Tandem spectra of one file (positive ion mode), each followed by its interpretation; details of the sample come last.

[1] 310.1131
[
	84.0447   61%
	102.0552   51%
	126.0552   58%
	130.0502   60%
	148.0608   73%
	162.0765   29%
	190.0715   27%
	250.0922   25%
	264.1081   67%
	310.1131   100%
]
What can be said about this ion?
Fragment formulas: 264.1081 C10H18NO7+, 148.0608 C5H10NO4+. C11H20NO9+; most likely C11H19NO9 as [M+H]+. No structure assigned. Likely class: Carboxylic acids and derivatives. Retention time: 102 s.
Chance of each structure for C11H19NO9 [M+H]+: O=CC(NC(CCC(=O)O)C(=O)O)C(O)C(O)C(O)CO (11%); not listed (89%)

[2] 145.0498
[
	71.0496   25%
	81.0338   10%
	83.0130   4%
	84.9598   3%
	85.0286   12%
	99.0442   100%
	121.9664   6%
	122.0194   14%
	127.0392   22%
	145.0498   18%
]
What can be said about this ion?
The ion is C6H9O4+. Retention time: 108 s.

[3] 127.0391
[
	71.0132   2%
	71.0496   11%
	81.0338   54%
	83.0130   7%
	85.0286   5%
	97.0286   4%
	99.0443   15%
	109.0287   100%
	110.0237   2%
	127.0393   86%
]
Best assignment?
Main product ions: 109.0287 C6H5O2+, 99.0443 C5H7O2+, 85.0286 C4H5O2+, 83.0130 C4H3O2+, 81.0338 C5H5O+, 71.0496 C4H7O+. Level 3: related to the [M+H]+ ion of a known compound, Cc1cc(O)c(C)o1, with +O -H2 (+13.9793 Da). 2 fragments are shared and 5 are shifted. That gives C6H6O3 ([M+H]+). Suggests CH2 oxidized to a carbonyl. The formula is firmer than the structure. Retention time: 97 s.

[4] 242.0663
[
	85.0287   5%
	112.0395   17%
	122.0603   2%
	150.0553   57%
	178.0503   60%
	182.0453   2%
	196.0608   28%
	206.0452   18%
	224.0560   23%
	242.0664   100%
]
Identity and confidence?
Assigned ions: 196.0608 C9H10NO4+, 178.0503 C9H8NO3+, 150.0553 C8H8NO2+. The ion is C10H12NO6+. Likely class: Carboxylic acids and derivatives. Retention time: 111 s.

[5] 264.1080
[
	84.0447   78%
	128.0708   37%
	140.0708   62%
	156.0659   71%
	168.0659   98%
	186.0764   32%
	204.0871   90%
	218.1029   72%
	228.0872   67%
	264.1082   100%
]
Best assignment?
Main product ions: 228.0872 C10H14NO5+, 218.1029 C9H16NO5+, 204.0871 C8H14NO5+, 168.0659 C8H10NO3+, 156.0659 C7H10NO3+, 84.0447 C4H6NO+. C10H18NO7+; most likely C10H17NO7 as [M+H]+. No structure assigned. Likely class: Carboxylic acids and derivatives. Retention time: 108 s.
Chance of each structure for C10H17NO7 [M+H]+: CC(O)C(NC(CCCC(=O)O)C(=O)O)C(=O)O (27%); not listed (73%)

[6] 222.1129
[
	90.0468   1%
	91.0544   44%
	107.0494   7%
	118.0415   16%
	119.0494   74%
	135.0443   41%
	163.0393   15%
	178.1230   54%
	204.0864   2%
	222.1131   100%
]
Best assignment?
Peaks explained: 178.1230 C11H16NO+, 119.0494 C8H7O+. The ion is C12H16NO3+. Retention time: 97 s.

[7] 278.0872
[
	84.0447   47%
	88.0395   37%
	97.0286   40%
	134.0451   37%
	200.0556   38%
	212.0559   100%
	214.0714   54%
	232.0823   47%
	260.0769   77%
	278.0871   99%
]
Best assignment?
Fragment formulas: 260.0769 C10H14NO7+, 214.0714 C9H12NO5+, 212.0559 C9H10NO5+. The ion is C10H16NO8+. Retention time: 103 s.

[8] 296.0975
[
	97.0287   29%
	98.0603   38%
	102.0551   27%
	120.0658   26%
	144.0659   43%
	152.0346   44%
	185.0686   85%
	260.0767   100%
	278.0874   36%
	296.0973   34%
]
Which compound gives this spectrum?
Fragments: 260.0767 C10H14NO7+, 152.0346 C7H6NO3+, 144.0659 C6H10NO3+, 98.0603 C5H8NO+. C10H18NO9+; most likely C10H17NO9 as [M+H]+. No structure assigned. Retention time: 111 s.

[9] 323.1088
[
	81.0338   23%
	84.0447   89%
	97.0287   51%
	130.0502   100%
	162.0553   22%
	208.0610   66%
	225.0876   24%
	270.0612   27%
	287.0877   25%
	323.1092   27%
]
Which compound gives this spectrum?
Assigned ions: 130.0502 C5H8NO3+, 84.0447 C4H6NO+. C11H19N2O9+; most likely C11H18N2O9 as [M+H]+. No structure assigned. Likely class: Carboxylic acids and derivatives. Retention time: 113 s.

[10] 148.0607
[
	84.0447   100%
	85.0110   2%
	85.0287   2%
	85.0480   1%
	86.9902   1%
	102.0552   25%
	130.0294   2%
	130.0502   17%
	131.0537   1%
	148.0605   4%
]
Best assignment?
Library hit: glutamic acid; C5H9NO4; [M+H]+; NC(CCC(=O)O)C(=O)O. Retention time: 105 s.

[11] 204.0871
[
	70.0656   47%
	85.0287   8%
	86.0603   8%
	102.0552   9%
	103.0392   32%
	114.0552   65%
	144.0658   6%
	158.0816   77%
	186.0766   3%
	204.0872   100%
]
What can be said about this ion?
Fragments: 158.0816 C7H12NO3+, 114.0552 C5H8NO2+, 103.0392 C4H7O3+, 102.0552 C4H8NO2+, 85.0287 C4H5O2+, 70.0656 C4H8N+. The ion is C8H14NO5+. Likely class: Carboxylic acids and derivatives. Retention time: 102 s.

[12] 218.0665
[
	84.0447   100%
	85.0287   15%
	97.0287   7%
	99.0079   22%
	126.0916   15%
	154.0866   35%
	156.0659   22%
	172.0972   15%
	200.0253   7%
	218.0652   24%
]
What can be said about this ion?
Assigned ions: 156.0659 C7H10NO3+, 99.0079 C4H3O3+, 84.0447 C4H6NO+. The ion is C8H12NO6+. Retention time: 103 s.
Chance of each structure: CC1=NC2C(O1)OC(C(=O)O)C(O)C2O as [M+H]+ (9%); C#CNC1OC(C(=O)O)C(O)C(O)C1O as [M+H]+ (in silico) (6%); N-acetyl-3,4,5,6-tetrahydroxyoxane-2-carboxamide, CC(=O)NC(=O)C1OC(O)C(O)C(O)C1O as [M+H-H2O]+ (3%); not listed (82%)

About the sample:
Source given for the study: Solanum lycopersicum
MS platform: Q Exactive
Preparation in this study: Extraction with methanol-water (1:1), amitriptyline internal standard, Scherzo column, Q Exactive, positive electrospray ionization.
This injection: method: Scherzo column, positive ESI, Q Exactive; extract: methanol-water (1:1)
Study: Tomato Endophyte Positive Mode
Repository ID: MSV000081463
